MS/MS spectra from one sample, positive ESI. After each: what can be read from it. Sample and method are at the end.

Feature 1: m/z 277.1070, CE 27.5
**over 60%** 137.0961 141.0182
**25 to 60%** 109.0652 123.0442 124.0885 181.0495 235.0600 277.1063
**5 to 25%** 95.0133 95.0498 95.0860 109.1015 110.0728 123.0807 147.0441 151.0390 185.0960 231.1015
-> Likely formula C15H16O5 ([M+H]+, ion C15H17O5+).
Fragment ions: 95.0133 C5H3O2+ | 95.0498 C6H7O+ | 95.0860 C7H11+ | 109.0652 C7H9O+ | 109.1015 C8H13+ | 123.0442 C7H7O2+ | 123.0807 C8H11O+ | 137.0961 C9H13O+ | 141.0182 C6H5O4+ | 147.0441 C9H7O2+ | 151.0390 C8H7O3+ | 181.0495 C9H9O4+ | 185.0960 C13H13O+ | 231.1015 C14H15O3+ | 235.0600 C12H11O5+ | 277.1063 precursor

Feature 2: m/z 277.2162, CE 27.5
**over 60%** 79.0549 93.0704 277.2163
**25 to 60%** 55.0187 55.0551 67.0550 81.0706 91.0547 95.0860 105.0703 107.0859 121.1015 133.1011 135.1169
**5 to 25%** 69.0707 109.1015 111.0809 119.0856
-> Composition C18H29O2+; not identified further.
Fragment ions: 55.0187 C3H3O+ | 55.0551 C4H7+ | 67.0550 C5H7+ | 69.0707 C5H9+ | 79.0549 C6H7+ | 81.0706 C6H9+ | 91.0547 C7H7+ | 93.0704 C7H9+ | 95.0860 C7H11+ | 105.0703 C8H9+ | 107.0859 C8H11+ | 109.1015 C8H13+ | 111.0809 C7H11O+ | 119.0856 C9H11+ | 121.1015 C9H13+ | 133.1011 C10H13+ | 135.1169 C10H15+ | 277.2163 precursor

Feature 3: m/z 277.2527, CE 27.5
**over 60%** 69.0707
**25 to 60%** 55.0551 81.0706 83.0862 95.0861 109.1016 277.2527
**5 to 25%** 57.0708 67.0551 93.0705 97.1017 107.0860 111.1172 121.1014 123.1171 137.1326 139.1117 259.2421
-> Composition C19H33O+; not identified further.
Fragment ions: 55.0551 C4H7+ | 57.0708 C4H9+ | 67.0551 C5H7+ | 69.0707 C5H9+ | 81.0706 C6H9+ | 83.0862 C6H11+ | 93.0705 C7H9+ | 95.0861 C7H11+ | 97.1017 C7H13+ | 107.0860 C8H11+ | 109.1016 C8H13+ | 111.1172 C8H15+ | 121.1014 C9H13+ | 123.1171 C9H15+ | 137.1326 C10H17+ | 139.1117 C9H15O+ | 259.2421 C19H31+ | 277.2527 precursor

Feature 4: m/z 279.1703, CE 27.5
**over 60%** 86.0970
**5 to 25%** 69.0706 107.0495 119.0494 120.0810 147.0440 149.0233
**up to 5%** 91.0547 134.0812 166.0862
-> Likely formula C15H22N2O3 ([M+H]+, ion C15H23N2O3+). Likely class: Carboxylic acids and derivatives.
Fragment ions: 69.0706 C5H9+ | 86.0970 C5H12N+ | 107.0495 C7H7O+ | 119.0494 C8H7O+ | 120.0810 C8H10N+ | 147.0440 C9H7O2+ | 149.0233 C8H5O3+ | 166.0862 C9H12NO2+
Structure candidates for C15H22N2O3 [M+H]+, most likely first: H-Ile-Phe, CCC(C)C(N)C(=O)NC(Cc1ccccc1)C(=O)O, p=17% | H-Leu-Phe-OH, CC(C)CC(N)C(=O)NC(Cc1ccccc1)C(=O)O, p=6% | other, p=77%

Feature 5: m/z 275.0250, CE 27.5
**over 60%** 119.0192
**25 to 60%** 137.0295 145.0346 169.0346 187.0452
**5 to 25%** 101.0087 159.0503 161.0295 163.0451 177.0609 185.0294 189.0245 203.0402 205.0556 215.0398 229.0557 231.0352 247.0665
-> No confident match or formula.

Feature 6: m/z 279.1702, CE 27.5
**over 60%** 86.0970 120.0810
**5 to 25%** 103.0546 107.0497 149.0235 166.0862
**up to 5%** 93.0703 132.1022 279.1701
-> H-Leu-Phe-OH, C15H22N2O3, [M+H]+, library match (level 2). SMILES CC(C)CC(N)C(=O)NC(Cc1ccccc1)C(=O)O No standard was run, so an isomer is possible. Belongs to Carboxylic acids and derivatives. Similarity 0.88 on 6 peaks.
Fragment ions: 86.0970 C5H12N+ | 103.0546 C8H7+ | 120.0810 C8H10N+ | 166.0862 C9H12NO2+ | 279.1701 precursor

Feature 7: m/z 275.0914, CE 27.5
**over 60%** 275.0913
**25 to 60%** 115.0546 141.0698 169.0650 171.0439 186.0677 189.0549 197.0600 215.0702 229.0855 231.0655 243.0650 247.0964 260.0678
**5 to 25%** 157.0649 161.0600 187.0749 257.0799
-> Formula only (level 4): C15H14O5, [M+H]+.
Fragment ions: 115.0546 C9H7+ | 141.0698 C11H9+ | 157.0649 C11H9O+ | 161.0600 C10H9O2+ | 169.0650 C12H9O+ | 171.0439 C11H7O2+ | 186.0677 C12H10O2+• | 187.0749 C12H11O2+ | 189.0549 C11H9O3+ | 197.0600 C13H9O2+ | 215.0702 C13H11O3+ | 229.0855 C14H13O3+ | 231.0655 C13H11O4+ | 243.0650 C14H11O4+ | 247.0964 C14H15O4+ | 260.0678 C14H12O5+• | 275.0913 precursor

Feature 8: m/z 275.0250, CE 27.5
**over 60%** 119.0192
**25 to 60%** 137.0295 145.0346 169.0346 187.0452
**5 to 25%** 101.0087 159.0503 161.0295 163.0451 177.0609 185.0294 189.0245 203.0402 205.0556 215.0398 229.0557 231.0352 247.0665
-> Unassigned.

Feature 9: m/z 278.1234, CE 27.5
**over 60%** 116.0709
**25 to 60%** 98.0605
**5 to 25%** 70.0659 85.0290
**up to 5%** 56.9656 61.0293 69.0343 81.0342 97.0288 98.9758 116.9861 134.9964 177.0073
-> Likely formula C11H19NO7 ([M+H]+, ion C11H20NO7+). Likely class: Organooxygen compounds.
Fragment ions: 70.0659 C4H8N+ | 85.0290 C4H5O2+ | 97.0288 C5H5O2+ | 98.0605 C5H8NO+ | 116.0709 C5H10NO2+

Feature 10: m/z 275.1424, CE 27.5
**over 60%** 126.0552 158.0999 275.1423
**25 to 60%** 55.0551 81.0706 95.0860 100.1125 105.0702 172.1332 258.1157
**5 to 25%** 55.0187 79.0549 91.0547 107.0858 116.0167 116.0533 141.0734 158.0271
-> Likely formula C12H22N2O3S ([M+H]+, ion C12H23N2O3S+).
Fragment ions: 55.0187 C3H3O+ | 55.0551 C4H7+ | 79.0549 C6H7+ | 81.0706 C6H9+ | 91.0547 C7H7+ | 95.0860 C7H11+ | 100.1125 C6H14N+ | 105.0702 C8H9+ | 107.0858 C8H11+ | 116.0167 C4H6NOS+ | 116.0533 C5H10NS+ | 126.0552 C6H8NO2+ | 141.0734 C8H13S+ | 158.0271 C6H8NO2S+ | 158.0999 C8H16NS+ | 172.1332 C9H18NO2+ | 258.1157 C12H20NO3S+ | 275.1423 precursor

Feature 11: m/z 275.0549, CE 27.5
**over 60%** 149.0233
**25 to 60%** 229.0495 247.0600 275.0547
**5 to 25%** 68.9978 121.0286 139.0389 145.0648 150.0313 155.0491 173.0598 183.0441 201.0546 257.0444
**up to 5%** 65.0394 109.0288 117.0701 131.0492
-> Composition C14H11O6+; not identified further.
Fragment ions: 65.0394 C5H5+ | 68.9978 C3HO2+ | 109.0288 C6H5O2+ | 121.0286 C7H5O2+ | 139.0389 C7H7O3+ | 145.0648 C10H9O+ | 149.0233 C8H5O3+ | 150.0313 C8H6O3+• | 155.0491 C11H7O+ | 173.0598 C11H9O2+ | 183.0441 C12H7O2+ | 201.0546 C12H9O3+ | 229.0495 C13H9O4+ | 247.0600 C13H11O5+ | 257.0444 C14H9O5+ | 275.0547 precursor

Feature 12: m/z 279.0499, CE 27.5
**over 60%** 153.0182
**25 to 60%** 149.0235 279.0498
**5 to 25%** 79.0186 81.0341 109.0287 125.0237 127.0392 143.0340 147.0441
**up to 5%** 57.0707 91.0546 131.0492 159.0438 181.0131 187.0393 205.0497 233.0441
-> Likely formula C13H10O7 ([M+H]+, ion C13H11O7+).
Fragment ions: 79.0186 C5H3O+ | 81.0341 C5H5O+ | 109.0287 C6H5O2+ | 125.0237 C6H5O3+ | 127.0392 C6H7O3+ | 131.0492 C9H7O+ | 143.0340 C6H7O4+ | 147.0441 C9H7O2+ | 149.0235 C8H5O3+ | 153.0182 C7H5O4+ | 205.0497 C11H9O4+ | 279.0498 precursor
Structure candidates for C13H10O7 [M+H]+, most likely first: bis(3,4,5-trihydroxyphenyl)methanone, O=C(c1cc(O)c(O)c(O)c1)c1cc(O)c(O)c(O)c1, p=10% | Exifone, O=C(c1cc(O)c(O)c(O)c1)c1ccc(O)c(O)c1O, p=9% | other, p=81%

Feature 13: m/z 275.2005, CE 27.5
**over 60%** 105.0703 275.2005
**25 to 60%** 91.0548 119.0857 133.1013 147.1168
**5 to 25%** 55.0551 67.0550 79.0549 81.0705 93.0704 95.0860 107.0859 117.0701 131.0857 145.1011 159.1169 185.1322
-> Composition C18H27O2+; not identified further. Likely class: Fatty Acyls.
Fragment ions: 55.0551 C4H7+ | 67.0550 C5H7+ | 79.0549 C6H7+ | 81.0705 C6H9+ | 91.0548 C7H7+ | 93.0704 C7H9+ | 95.0860 C7H11+ | 105.0703 C8H9+ | 107.0859 C8H11+ | 117.0701 C9H9+ | 119.0857 C9H11+ | 131.0857 C10H11+ | 133.1013 C10H13+ | 145.1011 C11H13+ | 147.1168 C11H15+ | 159.1169 C12H15+ | 185.1322 C14H17+ | 275.2005 precursor

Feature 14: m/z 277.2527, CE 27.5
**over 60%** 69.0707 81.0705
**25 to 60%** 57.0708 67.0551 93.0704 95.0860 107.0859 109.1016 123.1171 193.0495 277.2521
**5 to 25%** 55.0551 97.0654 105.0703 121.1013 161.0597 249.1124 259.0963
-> Composition C19H33O+; not identified further.
Fragment ions: 55.0551 C4H7+ | 57.0708 C4H9+ | 67.0551 C5H7+ | 69.0707 C5H9+ | 81.0705 C6H9+ | 93.0704 C7H9+ | 95.0860 C7H11+ | 97.0654 C6H9O+ | 105.0703 C8H9+ | 107.0859 C8H11+ | 109.1016 C8H13+ | 121.1013 C9H13+ | 123.1171 C9H15+ | 277.2521 precursor

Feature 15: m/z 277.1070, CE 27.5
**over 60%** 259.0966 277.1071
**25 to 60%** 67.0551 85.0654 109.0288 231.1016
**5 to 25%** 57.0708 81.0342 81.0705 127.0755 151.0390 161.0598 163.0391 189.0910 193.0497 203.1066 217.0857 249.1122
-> Composition C15H17O5+; not identified further.
Fragment ions: 57.0708 C4H9+ | 67.0551 C5H7+ | 81.0342 C5H5O+ | 81.0705 C6H9+ | 85.0654 C5H9O+ | 109.0288 C6H5O2+ | 127.0755 C7H11O2+ | 151.0390 C8H7O3+ | 161.0598 C10H9O2+ | 163.0391 C9H7O3+ | 189.0910 C12H13O2+ | 193.0497 C10H9O4+ | 203.1066 C13H15O2+ | 217.0857 C13H13O3+ | 231.1016 C14H15O3+ | 249.1122 C14H17O4+ | 259.0966 C15H15O4+ | 277.1071 precursor

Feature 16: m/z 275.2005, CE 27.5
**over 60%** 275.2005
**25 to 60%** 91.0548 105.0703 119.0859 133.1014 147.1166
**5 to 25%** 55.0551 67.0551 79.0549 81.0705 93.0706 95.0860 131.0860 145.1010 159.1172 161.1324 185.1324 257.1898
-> Composition C18H27O2+; not identified further. Likely class: Fatty Acyls.
Fragment ions: 55.0551 C4H7+ | 67.0551 C5H7+ | 79.0549 C6H7+ | 81.0705 C6H9+ | 91.0548 C7H7+ | 93.0706 C7H9+ | 95.0860 C7H11+ | 105.0703 C8H9+ | 119.0859 C9H11+ | 131.0860 C10H11+ | 133.1014 C10H13+ | 145.1010 C11H13+ | 147.1166 C11H15+ | 159.1172 C12H15+ | 161.1324 C12H17+ | 185.1324 C14H17+ | 257.1898 C18H25O+ | 275.2005 precursor

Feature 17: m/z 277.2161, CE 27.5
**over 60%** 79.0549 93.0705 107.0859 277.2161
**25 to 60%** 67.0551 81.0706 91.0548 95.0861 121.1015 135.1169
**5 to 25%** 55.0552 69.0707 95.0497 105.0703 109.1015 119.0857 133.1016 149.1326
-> Composition C18H29O2+; not identified further.
Fragment ions: 55.0552 C4H7+ | 67.0551 C5H7+ | 69.0707 C5H9+ | 79.0549 C6H7+ | 81.0706 C6H9+ | 91.0548 C7H7+ | 93.0705 C7H9+ | 95.0497 C6H7O+ | 95.0861 C7H11+ | 105.0703 C8H9+ | 107.0859 C8H11+ | 109.1015 C8H13+ | 119.0857 C9H11+ | 121.1015 C9H13+ | 133.1016 C10H13+ | 135.1169 C10H15+ | 149.1326 C11H17+ | 277.2161 precursor

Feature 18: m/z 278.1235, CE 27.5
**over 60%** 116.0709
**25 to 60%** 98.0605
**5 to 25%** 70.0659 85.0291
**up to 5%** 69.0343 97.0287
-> Likely formula C11H19NO7 ([M+H]+, ion C11H20NO7+). Likely class: Organooxygen compounds.
Fragment ions: 70.0659 C4H8N+ | 85.0291 C4H5O2+ | 98.0605 C5H8NO+ | 116.0709 C5H10NO2+

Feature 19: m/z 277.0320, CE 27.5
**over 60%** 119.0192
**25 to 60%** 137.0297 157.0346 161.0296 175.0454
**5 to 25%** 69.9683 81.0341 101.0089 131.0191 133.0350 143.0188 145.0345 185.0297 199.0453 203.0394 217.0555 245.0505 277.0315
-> Not annotated.

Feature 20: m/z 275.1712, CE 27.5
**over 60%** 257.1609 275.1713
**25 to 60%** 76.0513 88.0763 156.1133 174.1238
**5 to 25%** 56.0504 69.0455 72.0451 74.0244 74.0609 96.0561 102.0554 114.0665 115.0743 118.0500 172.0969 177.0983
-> Likely formula C11H22N4O4 ([M+H]+, ion C11H23N4O4+). Likely class: Carboxylic acids and derivatives.
Fragment ions: 56.0504 C3H6N+ | 69.0455 C3H5N2+ | 72.0451 C3H6NO+ | 74.0244 C2H4NO2+ | 74.0609 C3H8NO+ | 88.0763 C4H10NO+ | 96.0561 C4H6N3+ | 102.0554 C4H8NO2+ | 114.0665 C4H8N3O+ | 118.0500 C4H8NO3+ | 156.1133 C7H14N3O+ | 172.0969 C8H14NO3+ | 174.1238 C7H16N3O2+ | 177.0983 C5H13N4O3+ | 257.1609 C11H21N4O3+ | 275.1713 precursor

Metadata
Study organism: Indigofera bungeana
Acquired on: Q Exactive
Dataset: Reference metabolome of Indigofera bungeana, several tissues, redundant spectra removed
